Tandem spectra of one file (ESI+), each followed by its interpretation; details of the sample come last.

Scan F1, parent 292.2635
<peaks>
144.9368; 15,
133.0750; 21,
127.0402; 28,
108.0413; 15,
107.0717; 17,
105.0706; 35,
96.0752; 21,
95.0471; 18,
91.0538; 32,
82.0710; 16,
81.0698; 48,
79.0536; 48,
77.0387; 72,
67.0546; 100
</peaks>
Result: The ion is C19H34NO+. Estimated probability 0.99. RT = 1.0 min.
Peak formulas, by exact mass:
- m/z 105.0706 C8H9+ loss of C11H25NO
- m/z 91.0538 C7H7+
- m/z 81.0698 C6H9+
- m/z 79.0536 C6H7+
- m/z 77.0387 C6H5+
- m/z 67.0546 C5H7+

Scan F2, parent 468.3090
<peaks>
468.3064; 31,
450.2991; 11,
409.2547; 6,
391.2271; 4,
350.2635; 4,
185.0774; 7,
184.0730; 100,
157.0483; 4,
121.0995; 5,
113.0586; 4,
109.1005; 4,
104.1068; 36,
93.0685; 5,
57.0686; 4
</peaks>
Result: lysophosphatidylcholine; LPC 14:0; C22H46NO7P; [M+H]+. RT = 1.1 min.
Peak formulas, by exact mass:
- m/z 468.3064 C22H47NO7P+ precursor
- m/z 450.2991 C22H45NO6P+ loss of H2O
- m/z 113.0586 C6H9O2+
- m/z 109.1005 C8H13+
- m/z 104.1068 C5H14NO+

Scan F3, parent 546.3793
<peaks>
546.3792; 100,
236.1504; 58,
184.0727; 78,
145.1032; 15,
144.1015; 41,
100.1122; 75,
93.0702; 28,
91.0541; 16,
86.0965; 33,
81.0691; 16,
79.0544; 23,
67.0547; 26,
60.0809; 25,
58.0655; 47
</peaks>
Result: Level 3: LDGTS 22:6 | C32H51NO6 | [M+H]+. RT = 2.2 min.
Peak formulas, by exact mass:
- m/z 546.3792 C32H52NO6+ precursor
- m/z 236.1504 C10H22NO5+
- m/z 144.1015 C7H14NO2+
- m/z 100.1122 C6H14N+
- m/z 93.0702 C7H9+
- m/z 91.0541 C7H7+
- m/z 81.0691 C6H9+
- m/z 79.0544 C6H7+
- m/z 67.0547 C5H7+
- m/z 58.0655 C3H8N+

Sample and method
Species: Tunicata
MS platform: 6545 Q-TOF LC/MS
Preparation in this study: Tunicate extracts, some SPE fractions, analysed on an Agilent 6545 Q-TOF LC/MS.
Material: tunicate
Method: Agilent 6545 Q-TOF LC/MS
Project: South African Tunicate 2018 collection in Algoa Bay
